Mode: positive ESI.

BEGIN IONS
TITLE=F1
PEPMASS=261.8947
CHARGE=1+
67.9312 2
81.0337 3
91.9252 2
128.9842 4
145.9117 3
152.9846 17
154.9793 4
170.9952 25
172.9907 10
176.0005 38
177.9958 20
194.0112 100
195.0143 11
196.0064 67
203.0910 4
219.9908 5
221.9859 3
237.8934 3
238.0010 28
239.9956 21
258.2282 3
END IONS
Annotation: No annotation. RT 6.5 min.

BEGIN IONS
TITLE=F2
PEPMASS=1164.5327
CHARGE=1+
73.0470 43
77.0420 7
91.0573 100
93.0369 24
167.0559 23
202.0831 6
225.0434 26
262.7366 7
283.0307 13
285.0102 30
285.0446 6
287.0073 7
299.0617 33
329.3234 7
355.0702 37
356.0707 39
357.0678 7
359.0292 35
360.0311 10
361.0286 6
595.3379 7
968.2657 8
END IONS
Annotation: Unknown. RT 6.8 min.

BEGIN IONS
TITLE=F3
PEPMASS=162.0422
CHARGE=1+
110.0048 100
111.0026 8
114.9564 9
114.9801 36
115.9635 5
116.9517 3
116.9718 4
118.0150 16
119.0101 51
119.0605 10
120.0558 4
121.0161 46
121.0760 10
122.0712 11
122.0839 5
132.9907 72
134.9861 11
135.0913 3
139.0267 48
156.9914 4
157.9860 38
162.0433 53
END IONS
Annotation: No confident match or formula. RT 6.8 min.

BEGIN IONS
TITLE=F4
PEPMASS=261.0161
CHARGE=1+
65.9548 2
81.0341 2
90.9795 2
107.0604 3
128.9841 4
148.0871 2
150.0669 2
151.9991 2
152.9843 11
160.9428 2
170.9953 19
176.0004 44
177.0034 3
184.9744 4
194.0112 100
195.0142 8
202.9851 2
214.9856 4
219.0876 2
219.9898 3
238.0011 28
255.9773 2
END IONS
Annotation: Not annotated. RT 6.9 min.

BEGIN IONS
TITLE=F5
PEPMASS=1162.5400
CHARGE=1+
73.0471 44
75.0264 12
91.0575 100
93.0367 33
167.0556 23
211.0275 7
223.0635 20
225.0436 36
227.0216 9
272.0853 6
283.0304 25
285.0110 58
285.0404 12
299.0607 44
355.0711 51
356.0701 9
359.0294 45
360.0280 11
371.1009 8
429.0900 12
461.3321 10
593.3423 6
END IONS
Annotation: No annotation. RT 7.0 min.

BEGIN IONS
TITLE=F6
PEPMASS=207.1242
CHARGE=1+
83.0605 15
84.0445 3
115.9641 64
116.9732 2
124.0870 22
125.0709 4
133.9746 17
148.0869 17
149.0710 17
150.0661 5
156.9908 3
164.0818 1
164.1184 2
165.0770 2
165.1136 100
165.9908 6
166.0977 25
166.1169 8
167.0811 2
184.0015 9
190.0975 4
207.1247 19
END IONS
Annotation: The ion is C10H15N4O+. (p = 0.95). RT 7.1 min.
Fragment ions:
m/z 207.1247 precursor
m/z 190.0975 C10H12N3O+ (loss of NH3)
m/z 166.0977 C8H12N3O+ (loss of C2H3N)
m/z 165.1136 C8H13N4+ (loss of C2H2O)
m/z 150.0661 C7H8N3O+ (loss of C3H7N)
m/z 149.0710 C8H9N2O+ (loss of C2H6N2)
m/z 148.0869 C8H10N3+ (loss of C2H5NO)
m/z 124.0870 C6H10N3+ (loss of C4H5NO)
m/z 83.0605 C4H7N2+

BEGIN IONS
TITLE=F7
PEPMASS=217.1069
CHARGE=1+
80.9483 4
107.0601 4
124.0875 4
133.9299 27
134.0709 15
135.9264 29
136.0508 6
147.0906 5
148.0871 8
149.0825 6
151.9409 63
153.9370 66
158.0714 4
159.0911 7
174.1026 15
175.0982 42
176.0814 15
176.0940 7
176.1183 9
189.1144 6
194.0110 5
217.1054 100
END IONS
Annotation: Unknown. RT 7.2 min.

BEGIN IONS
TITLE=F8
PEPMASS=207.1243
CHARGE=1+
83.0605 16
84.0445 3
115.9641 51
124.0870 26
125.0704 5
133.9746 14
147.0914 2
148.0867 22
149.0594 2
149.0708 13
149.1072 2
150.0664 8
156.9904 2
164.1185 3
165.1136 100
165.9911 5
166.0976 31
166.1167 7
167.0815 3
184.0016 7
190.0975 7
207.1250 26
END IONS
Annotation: The ion is C10H15N4O+. (p = 0.95). RT 7.3 min.
Fragment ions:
m/z 207.1250 precursor
m/z 190.0975 C10H12N3O+ (loss of NH3)
m/z 166.0976 C8H12N3O+ (loss of C2H3N)
m/z 165.1136 C8H13N4+ (loss of C2H2O)
m/z 150.0664 C7H8N3O+ (loss of C3H7N)
m/z 149.0708 C8H9N2O+ (loss of C2H6N2)
m/z 148.0867 C8H10N3+ (loss of C2H5NO)
m/z 125.0704 C6H9N2O+ (loss of C4H6N2)
m/z 124.0870 C6H10N3+ (loss of C4H5NO)
m/z 83.0605 C4H7N2+

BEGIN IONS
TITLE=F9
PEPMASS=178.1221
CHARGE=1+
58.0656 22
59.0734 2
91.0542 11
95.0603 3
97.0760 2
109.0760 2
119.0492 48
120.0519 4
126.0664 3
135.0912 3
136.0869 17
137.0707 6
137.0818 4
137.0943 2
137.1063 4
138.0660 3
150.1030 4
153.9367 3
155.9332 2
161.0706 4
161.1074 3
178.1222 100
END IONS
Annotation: The ion is C11H16NO+. (p = 1.00). RT 7.3 min.
Fragment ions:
m/z 178.1222 precursor
m/z 119.0492 C8H7O+ (loss of C3H9N)
m/z 91.0542 C7H7+ (loss of C4H9NO)
m/z 58.0656 C3H8N+
Possible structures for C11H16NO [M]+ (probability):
(2-formylphenyl)methyl-trimethylazanium, C[N+](C)(C)Cc1ccccc1C=O 0.08
(3-formylphenyl)methyl-trimethylazanium, C[N+](C)(C)Cc1cccc(C=O)c1 0.05
not listed 0.87

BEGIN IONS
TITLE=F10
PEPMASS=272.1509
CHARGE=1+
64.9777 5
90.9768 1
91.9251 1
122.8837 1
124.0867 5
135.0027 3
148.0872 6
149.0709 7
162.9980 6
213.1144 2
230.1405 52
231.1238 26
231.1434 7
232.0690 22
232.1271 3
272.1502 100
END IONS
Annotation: No annotation. RT 7.4 min.

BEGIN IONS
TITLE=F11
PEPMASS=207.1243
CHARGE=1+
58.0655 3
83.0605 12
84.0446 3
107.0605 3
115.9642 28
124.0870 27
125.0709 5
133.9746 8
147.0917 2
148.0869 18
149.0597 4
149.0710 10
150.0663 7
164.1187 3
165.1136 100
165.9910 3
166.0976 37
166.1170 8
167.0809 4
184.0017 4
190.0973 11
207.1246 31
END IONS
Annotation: The ion is C10H15N4O+. (p = 0.95). RT 7.4 min.
Fragment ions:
m/z 207.1246 precursor
m/z 190.0973 C10H12N3O+ (loss of NH3)
m/z 166.0976 C8H12N3O+ (loss of C2H3N)
m/z 165.1136 C8H13N4+ (loss of C2H2O)
m/z 150.0663 C7H8N3O+ (loss of C3H7N)
m/z 149.0710 C8H9N2O+ (loss of C2H6N2)
m/z 148.0869 C8H10N3+ (loss of C2H5NO)
m/z 125.0709 C6H9N2O+ (loss of C4H6N2)
m/z 124.0870 C6H10N3+ (loss of C4H5NO)
m/z 83.0605 C4H7N2+

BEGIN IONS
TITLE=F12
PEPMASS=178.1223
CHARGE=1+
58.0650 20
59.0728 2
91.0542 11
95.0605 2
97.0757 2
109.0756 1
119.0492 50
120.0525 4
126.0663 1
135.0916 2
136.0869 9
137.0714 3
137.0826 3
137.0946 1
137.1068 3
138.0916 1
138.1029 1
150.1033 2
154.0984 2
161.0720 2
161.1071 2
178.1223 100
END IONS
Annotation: The ion is C11H16NO+. (p = 1.00). RT 7.5 min.
Fragment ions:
m/z 178.1223 precursor
m/z 119.0492 C8H7O+ (loss of C3H9N)
m/z 91.0542 C7H7+ (loss of C4H9NO)
m/z 58.0650 C3H8N+
Possible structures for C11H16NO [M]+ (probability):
(2-formylphenyl)methyl-trimethylazanium, C[N+](C)(C)Cc1ccccc1C=O 0.08
(3-formylphenyl)methyl-trimethylazanium, C[N+](C)(C)Cc1cccc(C=O)c1 0.05
not listed 0.87

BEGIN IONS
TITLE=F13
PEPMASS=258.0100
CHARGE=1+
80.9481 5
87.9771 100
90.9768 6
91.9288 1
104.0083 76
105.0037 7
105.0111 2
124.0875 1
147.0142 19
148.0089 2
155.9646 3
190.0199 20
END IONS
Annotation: Unknown. RT 7.5 min.

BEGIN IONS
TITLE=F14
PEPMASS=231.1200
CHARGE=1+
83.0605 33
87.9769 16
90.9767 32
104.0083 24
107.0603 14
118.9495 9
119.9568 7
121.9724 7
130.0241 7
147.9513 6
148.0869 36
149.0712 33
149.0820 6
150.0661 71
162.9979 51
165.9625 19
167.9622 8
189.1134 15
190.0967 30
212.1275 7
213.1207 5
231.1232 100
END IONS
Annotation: Unassigned. RT 7.6 min.

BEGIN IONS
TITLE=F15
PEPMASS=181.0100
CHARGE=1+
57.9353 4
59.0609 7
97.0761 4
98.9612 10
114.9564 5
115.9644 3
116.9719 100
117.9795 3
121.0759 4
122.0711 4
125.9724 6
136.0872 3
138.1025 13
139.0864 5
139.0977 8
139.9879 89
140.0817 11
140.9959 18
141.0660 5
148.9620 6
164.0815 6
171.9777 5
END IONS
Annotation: No confident match or formula. RT 7.6 min.

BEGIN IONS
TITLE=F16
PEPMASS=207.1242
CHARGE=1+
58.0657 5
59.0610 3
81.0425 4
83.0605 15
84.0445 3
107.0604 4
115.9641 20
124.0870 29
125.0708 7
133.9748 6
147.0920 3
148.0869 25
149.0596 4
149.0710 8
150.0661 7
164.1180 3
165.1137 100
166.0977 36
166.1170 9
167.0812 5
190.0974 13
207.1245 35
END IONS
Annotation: The ion is C10H15N4O+. (p = 1.00). RT 7.6 min.
Fragment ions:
m/z 207.1245 precursor
m/z 190.0974 C10H12N3O+ (loss of NH3)
m/z 166.0977 C8H12N3O+ (loss of C2H3N)
m/z 165.1137 C8H13N4+ (loss of C2H2O)
m/z 150.0661 C7H8N3O+ (loss of C3H7N)
m/z 149.0710 C8H9N2O+ (loss of C2H6N2)
m/z 148.0869 C8H10N3+ (loss of C2H5NO)
m/z 125.0708 C6H9N2O+ (loss of C4H6N2)
m/z 124.0870 C6H10N3+ (loss of C4H5NO)
m/z 83.0605 C4H7N2+
m/z 58.0657 C3H8N+

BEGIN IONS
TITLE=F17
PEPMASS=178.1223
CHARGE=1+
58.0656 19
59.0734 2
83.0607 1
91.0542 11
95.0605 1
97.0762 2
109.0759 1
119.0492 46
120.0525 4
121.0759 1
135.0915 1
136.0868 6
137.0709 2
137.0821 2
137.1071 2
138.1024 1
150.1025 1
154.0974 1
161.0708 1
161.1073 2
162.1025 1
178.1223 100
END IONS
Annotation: The ion is C11H16NO+. (p = 1.00). RT 7.6 min.
Fragment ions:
m/z 178.1223 precursor
m/z 119.0492 C8H7O+ (loss of C3H9N)
m/z 91.0542 C7H7+ (loss of C4H9NO)
m/z 58.0656 C3H8N+
Possible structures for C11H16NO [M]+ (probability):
(2-formylphenyl)methyl-trimethylazanium, C[N+](C)(C)Cc1ccccc1C=O 0.08
(3-formylphenyl)methyl-trimethylazanium, C[N+](C)(C)Cc1cccc(C=O)c1 0.05
not listed 0.87

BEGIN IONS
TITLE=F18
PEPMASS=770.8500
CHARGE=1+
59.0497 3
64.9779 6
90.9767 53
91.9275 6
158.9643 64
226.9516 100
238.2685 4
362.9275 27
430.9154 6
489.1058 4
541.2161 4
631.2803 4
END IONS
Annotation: Unknown. RT 7.7 min.

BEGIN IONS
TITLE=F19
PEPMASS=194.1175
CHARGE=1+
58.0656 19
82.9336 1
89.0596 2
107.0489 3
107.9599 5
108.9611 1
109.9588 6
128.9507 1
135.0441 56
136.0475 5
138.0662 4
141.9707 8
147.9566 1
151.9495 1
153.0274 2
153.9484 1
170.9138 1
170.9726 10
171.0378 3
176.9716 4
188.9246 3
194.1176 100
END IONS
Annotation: The ion is C11H16NO2+. (p = 0.99). RT 8.0 min.
Fragment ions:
m/z 194.1176 precursor
m/z 135.0441 C8H7O2+ (loss of C3H9N)
m/z 107.0489 C7H7O+ (loss of C4H9NO)
m/z 58.0656 C3H8N+
Possible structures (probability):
4-[2-(methylamino)propyl]benzoic acid, CNC(C)Cc1ccc(C(=O)O)cc1 as [M+H]+ 0.06
3,4-Methylenedioxy-N-methylamphetamine (MDMA), CNC(C)Cc1ccc2c(c1)OCO2 as [M+H]+ 0.06
(4-carboxyphenyl)methyl-trimethylazanium, C[N+](C)(C)Cc1ccc(C(=O)O)cc1 as [M]+ 0.05
not listed 0.83

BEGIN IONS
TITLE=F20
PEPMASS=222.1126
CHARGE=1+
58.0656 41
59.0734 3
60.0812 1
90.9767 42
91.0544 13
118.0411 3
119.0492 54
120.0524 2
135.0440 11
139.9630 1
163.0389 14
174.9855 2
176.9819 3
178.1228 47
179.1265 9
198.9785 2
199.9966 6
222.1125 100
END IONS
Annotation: The ion is C12H16NO3+. (p = 1.00). RT 8.2 min.
Fragment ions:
m/z 222.1125 precursor
m/z 178.1228 C11H16NO+ (loss of CO2)
m/z 163.0389 C9H7O3+ (loss of C3H9N)
m/z 135.0440 C8H7O2+ (loss of C4H9NO)
m/z 119.0492 C8H7O+
m/z 91.0544 C7H7+
m/z 58.0656 C3H8N+
Possible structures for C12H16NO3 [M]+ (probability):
C[N+](C)(C)CC(=O)c1ccc(C(=O)O)cc1 (in silico) 0.09
C[N+](C)(C)C(C(=O)O)C(=O)c1ccccc1 (in silico) 0.07
not listed 0.84

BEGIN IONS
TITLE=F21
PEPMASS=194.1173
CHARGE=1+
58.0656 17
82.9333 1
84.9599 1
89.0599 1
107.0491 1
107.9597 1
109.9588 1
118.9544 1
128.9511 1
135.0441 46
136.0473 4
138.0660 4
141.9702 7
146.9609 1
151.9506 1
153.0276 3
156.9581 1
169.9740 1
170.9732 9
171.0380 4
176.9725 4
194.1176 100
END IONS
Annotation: The ion is C11H16NO2+. (p = 0.99). RT 8.2 min.
Fragment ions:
m/z 194.1176 precursor
m/z 135.0441 C8H7O2+ (loss of C3H9N)
m/z 58.0656 C3H8N+
Possible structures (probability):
4-[2-(methylamino)propyl]benzoic acid, CNC(C)Cc1ccc(C(=O)O)cc1 as [M+H]+ 0.06
3,4-Methylenedioxy-N-methylamphetamine (MDMA), CNC(C)Cc1ccc2c(c1)OCO2 as [M+H]+ 0.06
(4-carboxyphenyl)methyl-trimethylazanium, C[N+](C)(C)Cc1ccc(C(=O)O)cc1 as [M]+ 0.05
not listed 0.83

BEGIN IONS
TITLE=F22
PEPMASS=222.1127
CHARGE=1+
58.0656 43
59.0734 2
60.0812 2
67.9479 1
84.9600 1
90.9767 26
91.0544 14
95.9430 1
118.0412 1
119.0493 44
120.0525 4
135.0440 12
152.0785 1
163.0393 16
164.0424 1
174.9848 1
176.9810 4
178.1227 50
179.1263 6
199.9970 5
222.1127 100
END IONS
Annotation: The ion is C12H16NO3+. (p = 1.00). RT 8.6 min.
Fragment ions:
m/z 222.1127 precursor
m/z 178.1227 C11H16NO+ (loss of CO2)
m/z 163.0393 C9H7O3+ (loss of C3H9N)
m/z 135.0440 C8H7O2+ (loss of C4H9NO)
m/z 119.0493 C8H7O+
m/z 91.0544 C7H7+
m/z 60.0812 C3H10N+
m/z 58.0656 C3H8N+
Possible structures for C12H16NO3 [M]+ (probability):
C[N+](C)(C)CC(=O)c1ccc(C(=O)O)cc1 (in silico) 0.09
C[N+](C)(C)C(C(=O)O)C(=O)c1ccccc1 (in silico) 0.07
not listed 0.84

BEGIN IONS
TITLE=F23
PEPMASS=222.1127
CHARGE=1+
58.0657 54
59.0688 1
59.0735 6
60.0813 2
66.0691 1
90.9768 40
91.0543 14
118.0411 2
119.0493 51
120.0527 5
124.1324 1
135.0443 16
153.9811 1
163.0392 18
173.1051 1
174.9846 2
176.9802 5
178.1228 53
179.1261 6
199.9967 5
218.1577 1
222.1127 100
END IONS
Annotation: The ion is C12H16NO3+. (p = 1.00). RT 8.7 min.
Fragment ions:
m/z 222.1127 precursor
m/z 178.1228 C11H16NO+ (loss of CO2)
m/z 163.0392 C9H7O3+ (loss of C3H9N)
m/z 135.0443 C8H7O2+ (loss of C4H9NO)
m/z 119.0493 C8H7O+
m/z 91.0543 C7H7+
m/z 58.0657 C3H8N+
Possible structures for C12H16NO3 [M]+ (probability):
C[N+](C)(C)CC(=O)c1ccc(C(=O)O)cc1 (in silico) 0.09
C[N+](C)(C)C(C(=O)O)C(=O)c1ccccc1 (in silico) 0.07
not listed 0.84

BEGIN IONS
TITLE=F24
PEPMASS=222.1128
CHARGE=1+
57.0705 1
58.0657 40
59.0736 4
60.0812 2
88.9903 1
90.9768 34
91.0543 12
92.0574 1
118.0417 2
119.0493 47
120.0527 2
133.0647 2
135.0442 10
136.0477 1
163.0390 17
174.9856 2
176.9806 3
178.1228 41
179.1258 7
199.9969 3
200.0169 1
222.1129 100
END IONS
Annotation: The ion is C12H16NO3+. (p = 1.00). RT 8.9 min.
Fragment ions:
m/z 222.1129 precursor
m/z 178.1228 C11H16NO+ (loss of CO2)
m/z 163.0390 C9H7O3+ (loss of C3H9N)
m/z 135.0442 C8H7O2+ (loss of C4H9NO)
m/z 133.0647 C9H9O+ (loss of C3H7NO2)
m/z 119.0493 C8H7O+
m/z 91.0543 C7H7+
m/z 58.0657 C3H8N+
Possible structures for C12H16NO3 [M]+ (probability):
C[N+](C)(C)CC(=O)c1ccc(C(=O)O)cc1 (in silico) 0.09
C[N+](C)(C)C(C(=O)O)C(=O)c1ccccc1 (in silico) 0.07
not listed 0.84

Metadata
Organism or sample type: Mus musculus
Instrument: Q Exactive
Preparation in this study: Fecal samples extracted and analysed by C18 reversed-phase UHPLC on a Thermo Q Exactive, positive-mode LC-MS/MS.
Medium: regular chow diet
Strain: C57BL/6N
Treatment: sleep disruption
Method: C18 RP UHPLC, Q Exactive, positive mode
Material: feces
Time: day 4 of sleep disruption
Latitude and longitude as deposited: 42.06 N, 87.67 W
Dataset: ONR MouseStudy
Keywords: Sleep Disruption
MassIVE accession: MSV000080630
